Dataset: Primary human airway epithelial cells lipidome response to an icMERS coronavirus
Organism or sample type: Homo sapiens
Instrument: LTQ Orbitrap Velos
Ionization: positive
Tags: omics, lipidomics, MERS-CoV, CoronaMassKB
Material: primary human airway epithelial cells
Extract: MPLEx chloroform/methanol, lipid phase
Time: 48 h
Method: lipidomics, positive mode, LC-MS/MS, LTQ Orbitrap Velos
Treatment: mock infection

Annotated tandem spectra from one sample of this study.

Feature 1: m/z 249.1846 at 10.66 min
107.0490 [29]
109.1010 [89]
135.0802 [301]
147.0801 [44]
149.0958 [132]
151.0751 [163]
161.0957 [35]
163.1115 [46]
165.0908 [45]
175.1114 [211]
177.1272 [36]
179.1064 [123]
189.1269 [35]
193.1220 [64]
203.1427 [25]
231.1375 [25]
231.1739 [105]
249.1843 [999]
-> The ion is C16H25O2+.
Peak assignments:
107.0490 C7H7O+
109.1010 C8H13+
135.0802 C9H11O+
147.0801 C10H11O+
149.0958 C10H13O+
151.0751 C9H11O2+ (C7H14 lost)
161.0957 C11H13O+ (C5H12O lost)
163.1115 C11H15O+ (C5H10O lost)
165.0908 C10H13O2+ (C6H12 lost)
175.1114 C12H15O+ (C4H10O lost)
177.1272 C12H17O+ (C4H8O lost)
179.1064 C11H15O2+ (C5H10 lost)
189.1269 C13H17O+ (C3H8O lost)
193.1220 C12H17O2+ (C4H8 lost)
203.1427 C14H19O+ (C2H6O lost)
231.1739 C16H23O+ (H2O lost)
249.1843 C16H25O2+ precursor

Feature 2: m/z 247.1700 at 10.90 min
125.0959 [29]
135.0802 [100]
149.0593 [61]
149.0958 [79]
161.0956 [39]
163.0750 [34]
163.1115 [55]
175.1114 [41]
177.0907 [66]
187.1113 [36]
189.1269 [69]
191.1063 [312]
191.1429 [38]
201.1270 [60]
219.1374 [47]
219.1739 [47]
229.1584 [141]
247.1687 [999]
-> The ion is C16H23O2+.
Peak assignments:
125.0959 C8H13O+
135.0802 C9H11O+
149.0593 C9H9O2+ (C7H14 lost)
149.0958 C10H13O+ (C6H10O lost)
161.0956 C11H13O+ (C5H10O lost)
163.0750 C10H11O2+ (C6H12 lost)
163.1115 C11H15O+ (C5H8O lost)
175.1114 C12H15O+ (C4H8O lost)
177.0907 C11H13O2+ (C5H10 lost)
187.1113 C13H15O+ (C3H8O lost)
189.1269 C13H17O+ (C3H6O lost)
191.1063 C12H15O2+ (C4H8 lost)
191.1429 C13H19O+ (C3H4O lost)
201.1270 C14H17O+ (C2H6O lost)
219.1374 C14H19O2+ (C2H4 lost)
219.1739 C15H23O+ (CO lost)
229.1584 C16H21O+ (H2O lost)
247.1687 C16H23O2+ precursor

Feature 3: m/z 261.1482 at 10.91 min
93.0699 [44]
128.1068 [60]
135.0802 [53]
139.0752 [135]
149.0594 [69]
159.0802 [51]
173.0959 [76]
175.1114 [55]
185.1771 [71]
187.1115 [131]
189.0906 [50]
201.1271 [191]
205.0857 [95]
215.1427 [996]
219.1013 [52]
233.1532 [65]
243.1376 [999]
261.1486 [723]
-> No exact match. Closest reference: parthenolide, C=C1C(=O)OC2C1CCC(C)=CCCC1(C)OC21 ([M+H-H2O]+ 231.1380), shifted by +30.0106 (+CH2O). Ion formula C16H21O3+. The formula is firmer than the structure.
Peak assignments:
93.0699 C7H9+
135.0802 C9H11O+
149.0594 C9H9O2+
159.0802 C11H11O+
173.0959 C12H13O+ (C4H8O2 lost)
175.1114 C12H15O+ (C4H6O2 lost)
187.1115 C13H15O+ (C3H6O2 lost)
189.0906 C12H13O2+ (C4H8O lost)
201.1271 C14H17O+ (C2H4O2 lost)
205.0857 C12H13O3+ (C4H8 lost)
215.1427 C15H19O+ (CH2O2 lost)
219.1013 C13H15O3+ (C3H6 lost)
233.1532 C15H21O2+ (CO lost)
243.1376 C16H19O2+ (H2O lost)
261.1486 C16H21O3+ precursor

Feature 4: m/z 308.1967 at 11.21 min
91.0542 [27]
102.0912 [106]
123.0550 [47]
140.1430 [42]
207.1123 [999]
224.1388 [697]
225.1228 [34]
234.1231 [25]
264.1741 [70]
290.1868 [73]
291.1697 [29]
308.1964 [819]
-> C16H26N3O3+; most likely C16H25N3O3 as [M+H]+. No structure assigned.
Peak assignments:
102.0912 C5H12NO+
123.0550 C6H7N2O+
140.1430 C9H18N+
207.1123 C11H15N2O2+
224.1388 C11H18N3O2+ (C5H8O lost)
290.1868 C16H24N3O2+ (H2O lost)
308.1964 C16H26N3O3+ precursor

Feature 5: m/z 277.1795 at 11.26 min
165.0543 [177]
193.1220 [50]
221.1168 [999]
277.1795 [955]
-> The ion is C17H25O3+.
Peak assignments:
165.0543 C9H9O3+
193.1220 C12H17O2+ (C5H8O lost)
221.1168 C13H17O3+ (C4H8 lost)
277.1795 C17H25O3+ precursor

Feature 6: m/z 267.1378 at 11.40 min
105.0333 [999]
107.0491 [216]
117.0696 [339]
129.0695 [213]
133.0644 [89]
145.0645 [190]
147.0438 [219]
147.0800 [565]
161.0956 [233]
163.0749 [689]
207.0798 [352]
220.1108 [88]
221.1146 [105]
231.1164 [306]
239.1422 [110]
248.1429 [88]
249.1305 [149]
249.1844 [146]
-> The ion is C18H19O2+.
Peak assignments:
105.0333 C7H5O+
107.0491 C7H7O+
117.0696 C9H9+
129.0695 C10H9+
133.0644 C9H9O+
145.0645 C10H9O+
147.0438 C9H7O2+
147.0800 C10H11O+
161.0956 C11H13O+
163.0749 C10H11O2+
207.0798 C15H11O+ (C3H8O lost)
231.1164 C18H15+ (2 H2O lost)
239.1422 C17H19O+ (CO lost)

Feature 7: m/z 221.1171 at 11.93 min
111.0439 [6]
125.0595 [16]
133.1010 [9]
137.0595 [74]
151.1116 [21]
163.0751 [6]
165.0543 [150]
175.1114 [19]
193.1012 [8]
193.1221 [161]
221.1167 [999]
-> The ion is C13H17O3+.
Peak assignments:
125.0595 C7H9O2+ (C6H8O lost)
133.1010 C10H13+ (C3H4O3 lost)
137.0595 C8H9O2+ (C5H8O lost)
151.1116 C10H15O+ (C3H2O2 lost)
165.0543 C9H9O3+ (C4H8 lost)
175.1114 C12H15O+ (CH2O2 lost)
193.1221 C12H17O2+ (CO lost)
221.1167 C13H17O3+ precursor

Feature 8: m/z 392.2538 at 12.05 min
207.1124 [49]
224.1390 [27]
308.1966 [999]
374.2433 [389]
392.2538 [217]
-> C21H34N3O4+; most likely C21H33N3O4 as [M+H]+. No structure assigned. Class: Benzene and substituted derivatives.
Possible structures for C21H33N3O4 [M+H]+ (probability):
CC(C)(C)C(=O)Nc1cc(NC(=O)C(C)(C)C)c(O)c(NC(=O)C(C)(C)C)c1 (in silico) 0.04
CC(C)CC(=O)Nc1cc(NC(=O)CC(C)C)c(O)c(NC(=O)CC(C)C)c1 (in silico) 0.04
CCCCC(=O)Nc1cc(NC(=O)CCCC)c(O)c(NC(=O)CCCC)c1 (in silico) 0.03
other 0.89
Peak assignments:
207.1124 C11H15N2O2+
308.1966 C16H26N3O3+ (C5H8O lost)
374.2433 C21H32N3O3+ (H2O lost)
392.2538 C21H34N3O4+ precursor

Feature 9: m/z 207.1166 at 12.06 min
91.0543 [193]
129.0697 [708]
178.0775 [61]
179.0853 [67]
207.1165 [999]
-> The ion is C16H15+.
Peak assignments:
91.0543 C7H7+
129.0697 C10H9+ (C6H6 lost)
179.0853 C14H11+ (C2H4 lost)
207.1165 C16H15+ precursor

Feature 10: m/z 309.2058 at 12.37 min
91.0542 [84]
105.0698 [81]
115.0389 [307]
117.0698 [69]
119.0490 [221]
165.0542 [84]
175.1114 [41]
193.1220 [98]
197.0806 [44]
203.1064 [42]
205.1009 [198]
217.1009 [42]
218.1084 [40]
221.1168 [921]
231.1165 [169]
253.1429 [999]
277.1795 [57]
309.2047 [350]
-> C18H29O4+; most likely C18H28O4 as [M+H]+. No structure assigned.
Peak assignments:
91.0542 C7H7+
105.0698 C8H9+
115.0389 C5H7O3+
117.0698 C9H9+
119.0490 C8H7O+
165.0542 C9H9O3+
175.1114 C12H15O+
193.1220 C12H17O2+
197.0806 C10H13O4+
221.1168 C13H17O3+ (C5H12O lost)
253.1429 C14H21O4+ (C4H8 lost)
277.1795 C17H25O3+ (CH4O lost)
309.2047 C18H29O4+ precursor

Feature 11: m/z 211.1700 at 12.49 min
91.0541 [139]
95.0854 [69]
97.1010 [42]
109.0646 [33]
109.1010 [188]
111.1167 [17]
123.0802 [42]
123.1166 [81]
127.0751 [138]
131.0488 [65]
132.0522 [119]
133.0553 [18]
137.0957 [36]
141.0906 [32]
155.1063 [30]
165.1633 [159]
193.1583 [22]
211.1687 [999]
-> C13H23O2+; most likely C13H22O2 as [M+H]+. No structure assigned.
Possible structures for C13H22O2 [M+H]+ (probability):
2-heptyl-3,4-dimethyl-2H-furan-5-one, CCCCCCCC1OC(=O)C(C)=C1C 0.17
5-methyl-3-(5-methylheptyl)furan-2(5H)-one, CCC(C)CCCCC1=CC(C)OC1=O 0.04
3-nonylideneoxolan-2-one, CCCCCCCCC=C1CCOC1=O 0.03
other 0.76
Peak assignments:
91.0541 C7H7+
95.0854 C7H11+
97.1010 C7H13+
109.0646 C7H9O+
109.1010 C8H13+
111.1167 C8H15+
123.0802 C8H11O+ (C5H12O lost)
123.1166 C9H15+ (C4H8O2 lost)
127.0751 C7H11O2+ (C6H12 lost)
137.0957 C9H13O+ (C4H10O lost)
141.0906 C8H13O2+ (C5H10 lost)
155.1063 C9H15O2+ (C4H8 lost)
165.1633 C12H21+ (CH2O2 lost)
193.1583 C13H21O+ (H2O lost)
211.1687 C13H23O2+ precursor

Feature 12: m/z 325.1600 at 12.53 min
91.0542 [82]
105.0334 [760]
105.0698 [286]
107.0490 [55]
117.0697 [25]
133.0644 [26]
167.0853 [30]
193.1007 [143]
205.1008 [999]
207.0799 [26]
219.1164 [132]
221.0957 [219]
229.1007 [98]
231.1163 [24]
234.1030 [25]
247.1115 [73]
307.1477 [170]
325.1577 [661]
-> The ion is C24H21O+.
Peak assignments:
91.0542 C7H7+
105.0334 C7H5O+
105.0698 C8H9+
107.0490 C7H7O+
193.1007 C15H13+
205.1008 C16H13+
219.1164 C17H15+
221.0957 C16H13O+
229.1007 C18H13+ (C6H8O lost)
247.1115 C18H15O+ (C6H6 lost)
307.1477 C24H19+ (H2O lost)
325.1577 C24H21O+ precursor

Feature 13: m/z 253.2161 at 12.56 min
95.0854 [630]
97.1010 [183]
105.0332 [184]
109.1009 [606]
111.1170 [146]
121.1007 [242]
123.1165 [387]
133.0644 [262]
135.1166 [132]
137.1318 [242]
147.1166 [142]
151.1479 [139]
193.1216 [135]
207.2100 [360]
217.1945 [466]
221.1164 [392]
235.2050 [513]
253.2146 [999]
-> The ion is C16H29O2+.
Peak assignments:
95.0854 C7H11+
97.1010 C7H13+
109.1009 C8H13+
111.1170 C8H15+
121.1007 C9H13+
123.1165 C9H15+
135.1166 C10H15+
137.1318 C10H17+
151.1479 C11H19+
207.2100 C15H27+ (CH2O2 lost)
217.1945 C16H25+ (2 H2O lost)
235.2050 C16H27O+ (H2O lost)
253.2146 C16H29O2+ precursor

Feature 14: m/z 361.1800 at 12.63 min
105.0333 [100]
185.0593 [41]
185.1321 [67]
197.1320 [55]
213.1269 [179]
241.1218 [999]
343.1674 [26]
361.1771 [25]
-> The ion is C24H25O3+. This ion alone may not settle the call.
Peak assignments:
105.0333 C7H5O+
185.0593 C12H9O2+
185.1321 C14H17+
197.1320 C15H17+
213.1269 C15H17O+
241.1218 C16H17O2+
361.1771 C24H25O3+ precursor

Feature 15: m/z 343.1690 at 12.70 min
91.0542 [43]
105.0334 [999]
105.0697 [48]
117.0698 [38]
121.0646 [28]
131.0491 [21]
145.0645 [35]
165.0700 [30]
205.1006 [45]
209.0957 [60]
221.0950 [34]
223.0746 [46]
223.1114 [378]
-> Best ion formula, uncertain: C24H23O2+.
Peak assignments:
91.0542 C7H7+
105.0334 C7H5O+
105.0697 C8H9+
205.1006 C16H13+
209.0957 C15H13O+
223.0746 C15H11O2+
223.1114 C16H15O+

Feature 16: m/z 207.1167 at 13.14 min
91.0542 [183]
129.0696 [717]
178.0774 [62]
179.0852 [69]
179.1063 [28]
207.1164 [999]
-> The ion is C16H15+.
Peak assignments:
91.0542 C7H7+
129.0696 C10H9+ (C6H6 lost)
179.0852 C14H11+ (C2H4 lost)
207.1164 C16H15+ precursor

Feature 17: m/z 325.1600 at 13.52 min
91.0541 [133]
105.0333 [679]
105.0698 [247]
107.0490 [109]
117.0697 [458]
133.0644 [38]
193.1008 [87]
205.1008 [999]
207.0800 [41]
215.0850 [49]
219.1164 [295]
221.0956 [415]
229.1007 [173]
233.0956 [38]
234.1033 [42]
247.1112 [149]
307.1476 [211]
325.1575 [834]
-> The ion is C24H21O+.
Peak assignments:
91.0541 C7H7+
105.0333 C7H5O+
105.0698 C8H9+
107.0490 C7H7O+
117.0697 C9H9+
193.1008 C15H13+
205.1008 C16H13+
207.0800 C15H11O+
215.0850 C17H11+
219.1164 C17H15+
221.0956 C16H13O+
229.1007 C18H13+ (C6H8O lost)
247.1112 C18H15O+ (C6H6 lost)
307.1476 C24H19+ (H2O lost)
325.1575 C24H21O+ precursor

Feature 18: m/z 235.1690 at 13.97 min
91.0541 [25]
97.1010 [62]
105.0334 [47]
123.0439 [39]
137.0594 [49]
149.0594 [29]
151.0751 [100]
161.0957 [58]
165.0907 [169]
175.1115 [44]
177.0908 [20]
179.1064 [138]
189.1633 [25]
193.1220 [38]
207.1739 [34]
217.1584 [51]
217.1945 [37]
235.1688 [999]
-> The ion is C15H23O2+.
Peak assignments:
91.0541 C7H7+
97.1010 C7H13+
105.0334 C7H5O+
123.0439 C7H7O2+
137.0594 C8H9O2+ (C7H14 lost)
149.0594 C9H9O2+ (C6H14 lost)
151.0751 C9H11O2+ (C6H12 lost)
161.0957 C11H13O+ (C4H10O lost)
165.0907 C10H13O2+ (C5H10 lost)
175.1115 C12H15O+ (C3H8O lost)
177.0908 C11H13O2+ (C4H10 lost)
179.1064 C11H15O2+ (C4H8 lost)
189.1633 C14H21+ (CH2O2 lost)
193.1220 C12H17O2+ (C3H6 lost)
207.1739 C14H23O+ (CO lost)
217.1584 C15H21O+ (H2O lost)
235.1688 C15H23O2+ precursor

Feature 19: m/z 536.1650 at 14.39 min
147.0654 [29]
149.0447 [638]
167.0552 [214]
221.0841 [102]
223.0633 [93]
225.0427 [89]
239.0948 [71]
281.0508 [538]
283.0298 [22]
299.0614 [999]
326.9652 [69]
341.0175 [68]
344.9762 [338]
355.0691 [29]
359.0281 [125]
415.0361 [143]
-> Not annotated.

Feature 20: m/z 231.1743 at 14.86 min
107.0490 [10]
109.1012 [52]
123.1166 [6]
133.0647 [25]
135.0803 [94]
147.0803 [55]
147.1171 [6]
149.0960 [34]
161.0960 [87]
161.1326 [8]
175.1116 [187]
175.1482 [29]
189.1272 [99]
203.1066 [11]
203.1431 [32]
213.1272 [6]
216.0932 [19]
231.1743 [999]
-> The ion is C16H23O+.
Peak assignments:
107.0490 C7H7O+
109.1012 C8H13+
133.0647 C9H9O+ (C7H14 lost)
135.0803 C9H11O+ (C7H12 lost)
147.0803 C10H11O+ (C6H12 lost)
149.0960 C10H13O+ (C6H10 lost)
161.0960 C11H13O+ (C5H10 lost)
161.1326 C12H17+ (C4H6O lost)
175.1116 C12H15O+ (C4H8 lost)
175.1482 C13H19+ (C3H4O lost)
189.1272 C13H17O+ (C3H6 lost)
203.1431 C14H19O+ (C2H4 lost)
231.1743 C16H23O+ precursor

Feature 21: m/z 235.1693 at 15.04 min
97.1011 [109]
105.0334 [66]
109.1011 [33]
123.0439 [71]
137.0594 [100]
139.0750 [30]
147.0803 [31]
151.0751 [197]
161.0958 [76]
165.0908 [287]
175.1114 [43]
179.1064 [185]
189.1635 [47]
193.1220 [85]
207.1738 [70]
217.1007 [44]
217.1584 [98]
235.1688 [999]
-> The ion is C15H23O2+.
Peak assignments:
97.1011 C7H13+
105.0334 C7H5O+
109.1011 C8H13+
123.0439 C7H7O2+
137.0594 C8H9O2+ (C7H14 lost)
139.0750 C8H11O2+ (C7H12 lost)
147.0803 C10H11O+ (C5H12O lost)
151.0751 C9H11O2+ (C6H12 lost)
161.0958 C11H13O+ (C4H10O lost)
165.0908 C10H13O2+ (C5H10 lost)
175.1114 C12H15O+ (C3H8O lost)
179.1064 C11H15O2+ (C4H8 lost)
189.1635 C14H21+ (CH2O2 lost)
193.1220 C12H17O2+ (C3H6 lost)
207.1738 C14H23O+ (CO lost)
217.1584 C15H21O+ (H2O lost)
235.1688 C15H23O2+ precursor

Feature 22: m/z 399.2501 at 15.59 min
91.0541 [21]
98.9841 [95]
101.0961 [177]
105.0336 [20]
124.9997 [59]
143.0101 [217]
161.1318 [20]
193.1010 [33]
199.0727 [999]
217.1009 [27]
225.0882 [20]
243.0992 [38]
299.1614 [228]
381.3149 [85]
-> Tentative: Tri(butoxyethyl)phosphate (C18H39O7P, [M+H]+), CCCCOCCOP(=O)(OCCOCCCC)OCCOCCCC, or a close isomer. Belongs to Organic phosphoric acids and derivatives.
Peak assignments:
98.9841 H4O4P+
101.0961 C6H13O+
124.9997 C2H6O4P+
143.0101 C2H8O5P+
199.0727 C6H16O5P+
225.0882 C8H18O5P+
243.0992 C8H20O6P+
299.1614 C12H28O6P+

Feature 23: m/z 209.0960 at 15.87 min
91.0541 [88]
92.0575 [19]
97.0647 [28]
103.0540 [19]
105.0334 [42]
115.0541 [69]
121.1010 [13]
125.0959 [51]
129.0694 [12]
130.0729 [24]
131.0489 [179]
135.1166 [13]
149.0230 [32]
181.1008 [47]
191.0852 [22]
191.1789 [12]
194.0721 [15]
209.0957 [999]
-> The ion is C15H13O+.
Peak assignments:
91.0541 C7H7+
103.0540 C8H7+
105.0334 C7H5O+
115.0541 C9H7+ (C6H6O lost)
129.0694 C10H9+ (C5H4O lost)
131.0489 C9H7O+ (C6H6 lost)
181.1008 C14H13+ (CO lost)
191.0852 C15H11+ (H2O lost)
209.0957 C15H13O+ precursor

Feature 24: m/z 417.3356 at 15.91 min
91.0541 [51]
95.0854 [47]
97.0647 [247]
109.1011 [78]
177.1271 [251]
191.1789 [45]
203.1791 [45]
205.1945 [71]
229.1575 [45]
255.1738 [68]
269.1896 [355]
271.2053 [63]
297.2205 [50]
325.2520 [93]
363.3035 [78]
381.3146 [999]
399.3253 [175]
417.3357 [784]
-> C27H45O3+; most likely C27H44O3 as [M+H]+. No structure assigned. Class: Steroids and steroid derivatives.
Peak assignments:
91.0541 C7H7+
95.0854 C7H11+
97.0647 C6H9O+
109.1011 C8H13+
177.1271 C12H17O+
191.1789 C14H23+
203.1791 C15H23+
205.1945 C15H25+
229.1575 C16H21O+
271.2053 C19H27O+
363.3035 C27H39+ (3 H2O lost)
381.3146 C27H41O+ (2 H2O lost)
399.3253 C27H43O2+ (H2O lost)
417.3357 C27H45O3+ precursor

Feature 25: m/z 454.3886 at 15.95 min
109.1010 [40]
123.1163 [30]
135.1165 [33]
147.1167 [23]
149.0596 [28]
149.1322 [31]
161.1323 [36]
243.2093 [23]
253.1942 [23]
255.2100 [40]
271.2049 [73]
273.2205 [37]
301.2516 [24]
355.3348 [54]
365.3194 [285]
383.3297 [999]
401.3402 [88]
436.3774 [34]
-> Formula only (level 4): ion C27H52NO4+; adduct uncertain.
Peak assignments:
109.1010 C8H13+
355.3348 C26H43+ (CH9NO4 lost)
365.3194 C27H41+ (H11NO4 lost)
383.3297 C27H43O+ (H9NO3 lost)
401.3402 C27H45O2+ (2 H2O + NH3 lost)

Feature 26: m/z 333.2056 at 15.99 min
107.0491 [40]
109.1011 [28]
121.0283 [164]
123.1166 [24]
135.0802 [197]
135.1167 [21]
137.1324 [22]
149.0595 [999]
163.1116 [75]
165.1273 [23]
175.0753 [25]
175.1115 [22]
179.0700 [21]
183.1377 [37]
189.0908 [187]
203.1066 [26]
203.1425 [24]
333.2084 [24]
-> The ion is C20H29O4+.
Peak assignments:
107.0491 C7H7O+
121.0283 C7H5O2+
135.0802 C9H11O+
149.0595 C9H9O2+
163.1116 C11H15O+
189.0908 C12H13O2+
333.2084 C20H29O4+ precursor

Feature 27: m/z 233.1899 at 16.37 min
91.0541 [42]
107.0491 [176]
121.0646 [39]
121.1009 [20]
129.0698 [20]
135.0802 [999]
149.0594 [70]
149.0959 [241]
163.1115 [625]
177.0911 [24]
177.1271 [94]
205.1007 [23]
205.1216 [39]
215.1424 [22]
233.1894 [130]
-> The ion is C16H25O+.
Possible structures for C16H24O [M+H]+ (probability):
6-ethoxy-1,1,4,4-tetramethyl-2,3-dihydronaphthalene, CCOc1ccc2c(c1)C(C)(C)CCC2(C)C 0.06
3-ethyl-5,5,8,8-tetramethyl-6,7-dihydronaphthalen-2-ol, CCc1cc2c(cc1O)C(C)(C)CCC2(C)C 0.05
other 0.89
Peak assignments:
91.0541 C7H7+
107.0491 C7H7O+
135.0802 C9H11O+ (C7H14 lost)
149.0959 C10H13O+ (C6H12 lost)
163.1115 C11H15O+ (C5H10 lost)
177.1271 C12H17O+ (C4H8 lost)
233.1894 C16H25O+ precursor

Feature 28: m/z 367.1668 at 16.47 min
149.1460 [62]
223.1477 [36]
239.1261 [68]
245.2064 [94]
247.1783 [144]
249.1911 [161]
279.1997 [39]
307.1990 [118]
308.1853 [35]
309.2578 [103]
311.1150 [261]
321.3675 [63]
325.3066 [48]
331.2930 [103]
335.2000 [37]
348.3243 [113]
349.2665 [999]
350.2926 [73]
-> No confident match or formula.

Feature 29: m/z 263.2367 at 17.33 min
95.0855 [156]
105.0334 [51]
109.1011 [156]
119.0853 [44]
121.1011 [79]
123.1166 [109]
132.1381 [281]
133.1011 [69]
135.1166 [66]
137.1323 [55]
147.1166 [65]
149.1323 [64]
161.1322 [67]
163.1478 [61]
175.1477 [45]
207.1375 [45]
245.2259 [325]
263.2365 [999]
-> The ion is C18H31O+. Class: Fatty Acyls.
Peak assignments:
95.0855 C7H11+
109.1011 C8H13+
119.0853 C9H11+
121.1011 C9H13+
123.1166 C9H15+
133.1011 C10H13+
135.1166 C10H15+
137.1323 C10H17+
147.1166 C11H15+
149.1323 C11H17+
161.1322 C12H17+
163.1478 C12H19+
175.1477 C13H19+ (C5H12O lost)
245.2259 C18H29+ (H2O lost)
263.2365 C18H31O+ precursor
